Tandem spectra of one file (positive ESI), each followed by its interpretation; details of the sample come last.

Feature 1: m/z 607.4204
strong (>30%): 165.091 [C10H13O2+] 431.381 432.398
medium (5-30%): 83.085 [C6H11+] 87.007 [C3H3O3+] 119.086 [C9H11+] 121.068 137.094 141.170 166.093 167.031 182.014 186.073 194.046 223.254 251.185 [C12H27O5+] 264.269 274.085 275.171 297.174 353.205 375.221 429.200 430.384 430.947 467.256 509.382 [C30H53O6+] 604.149
Ion formula C35H59O8+; adduct and structure open. tR 413 s.

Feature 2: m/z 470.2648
strong (>30%): 470.265 [precursor]
medium (5-30%): 145.027 177.055 [C10H9O3+] 178.056 206.119 [C12H16NO2+] 236.128 [C13H18NO3+] 277.191 [C16H25N2O2+] 294.216 [C16H28N3O2+]
weak (<5%): 117.036 137.063 140.068 147.044 [C9H7O2+] 149.059 [C9H9O2+] 191.092 [C8H15O5+] 207.123 211.108 [C10H15N2O3+] 223.129 [C8H19N2O5+] 223.150 [C17H19+] 242.153 [C16H20NO+] 276.209 294.306 295.212 324.225 325.228 340.196 452.254 [C26H34N3O4+] 453.234 454.245
C26H36N3O5+; most likely C26H35N3O5 as [M+H]+. No structure assigned. Class: Cinnamic acids and derivatives. tR 166 s.

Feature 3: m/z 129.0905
strong (>30%): 129.091 [precursor]
medium (5-30%): 83.087 [C6H11+] 93.070 [C7H9+] 111.081 [C7H11O+]
weak (<5%): 83.049 [C5H7O+] 88.954 114.962 116.927 125.002
C7H13O2+; most likely C7H12O2 as [M+H]+. No structure assigned. tR 194 s.
Chance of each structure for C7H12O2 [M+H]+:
  Cyclohexanecarboxylic acid, O=C(O)C1CCCCC1: 16%
  Heptan-2,5-dione, CCC(=O)CCC(C)=O: 3%
  not listed: 81%

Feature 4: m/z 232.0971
strong (>30%): 186.091 [C12H12NO+]
medium (5-30%): 91.059 116.051 129.070 [C10H9+] 130.065 [C9H8N+] 150.077 158.094 158.924 167.002 167.090 188.090 201.124 204.101 [C12H14NO2+] 204.145 206.105 210.947 220.183 221.032
Ion formula C13H14NO3+; adduct and structure open. tR 159 s.

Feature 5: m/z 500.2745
strong (>30%): 177.056 [C10H9O3+] 500.277 [precursor]
medium (5-30%): 134.037 137.061 [C8H9O2+] 145.029 [C9H5O2+] 149.063 179.066 [C5H11N2O5+] 215.137 236.129 [C13H18NO3+] 263.058 308.210 [C20H26N3+] 324.228 [C17H30N3O3+] 325.236 397.129
weak (<5%): 84.080 [C5H10N+] 94.931 165.060 200.146 265.137 301.753 311.222 [C18H31O4+] 327.082 358.996 369.249 424.941 445.391 447.055 449.005
C27H38N3O6+; most likely C27H37N3O6 as [M+H]+. No structure assigned. tR 169 s.
Chance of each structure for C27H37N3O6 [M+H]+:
  COc1cc(C=CC(=O)NCCCCNCCCNC(=O)CCc2ccc(O)c(OC)c2)ccc1O (in silico): 20%
  not listed: 80%

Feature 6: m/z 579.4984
strong (>30%): 111.117 [C8H15+] 263.237 [C18H31O+] 281.249 [C18H33O2+]
medium (5-30%): 83.087 [C6H11+] 87.046 97.099 99.081 [C6H11O+] 117.088 123.116 [C9H15+] 151.148 [C11H19+] 153.165 [C11H21+] 155.106 [C9H15O2+] 165.128 [C11H17O+] 169.122 [C10H17O2+] 179.144 [C12H19O+] 184.882 186.128 189.164 [C14H21+] 197.150 203.131 211.167 215.143 [C15H19O+] 244.163 245.229 264.239 279.228 287.185 [C15H27O5+] 399.925
Ion formula C36H67O5+; adduct and structure open. tR 530 s.
Chance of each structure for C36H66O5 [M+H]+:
  CCCCCCC(O)CC=CCCCCCCCC(=O)OC(=O)CCCCCCCC=CCC(O)CCCCCC: 10%
  CCCCCCC(O)CC=CCCCCCCCC(=O)OC(CC=CCCCCCCCC(=O)O)CCCCCC: 6%
  CCCCCC=CCCC(CCCCCCCC(=O)O)OC(CCC=CCCCCC)CCCCCCCC(=O)O: 3%
  not listed: 81%

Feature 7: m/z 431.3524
strong (>30%): 151.075 [C9H11O2+] 431.351 [precursor]
medium (5-30%): 83.084 85.104 86.062 137.132 [C10H17+] 139.150 165.090 176.079 177.095 179.109 205.116 209.071 286.106 294.283 300.990 328.167 341.979 352.964 361.373 411.084 413.343 [C28H45O2+] 414.347 429.317
weak (<5%): 108.085 118.918 163.144 299.096
Ion formula C28H47O3+; adduct and structure open. tR 399 s.

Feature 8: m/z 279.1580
strong (>30%): 149.022 [C8H5O3+]
medium (5-30%): 81.069 [C6H9+] 83.085 [C6H11+] 97.094 115.077 121.029 [C7H5O2+] 123.119 150.032 150.059 163.155 167.034 [C8H7O4+] 177.023 220.077 230.145 233.022 233.083 245.228
weak (<5%): 85.065 [C5H9O+] 137.098 212.998 218.963 219.141 229.988 263.205 263.228 264.124
C16H23O4+; most likely C16H22O4 as [M+H]+. No structure assigned. tR 367 s.
Chance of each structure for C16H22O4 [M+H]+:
  Dibutyl phthalate, CCCCOC(=O)c1ccccc1C(=O)OCCCC: 11%
  Diisobutyl phthalate, CC(C)COC(=O)c1ccccc1C(=O)OCC(C)C: 7%
  Butyl isobutyl phthalate, CCCCOC(=O)c1ccccc1C(=O)OCC(C)C: 4%
  Octyl hydrogen phthalate, CCCCCCCCOC(=O)c1ccccc1C(=O)O: 4%
  not listed: 74%

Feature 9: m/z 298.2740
strong (>30%): 280.264 [C18H34NO+]
medium (5-30%): 79.052 105.069 119.088 121.102 [C9H13+] 149.129 161.128 167.103 169.071 174.012 177.071 195.136 203.145 204.109 207.213 214.866 219.217 226.133 232.986 247.946 253.168 261.231 276.264 278.138 279.228 281.265 285.140 298.274 [precursor]
Ion formula C18H36NO2+; adduct and structure open. tR 311 s.

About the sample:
Source: Homo sapiens
MS platform: impact
Preparation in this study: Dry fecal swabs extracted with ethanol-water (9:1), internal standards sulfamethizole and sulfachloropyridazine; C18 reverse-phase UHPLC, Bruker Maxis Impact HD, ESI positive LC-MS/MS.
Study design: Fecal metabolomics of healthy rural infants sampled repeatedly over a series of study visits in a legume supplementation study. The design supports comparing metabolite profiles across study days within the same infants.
This injection: material: feces; clinical group: healthy; extract: ethanol-water (9:1); time: day 24; method: C18 reverse phase, ESI positive, Maxis Impact HD
Dataset: Malawi Legume Study
Repository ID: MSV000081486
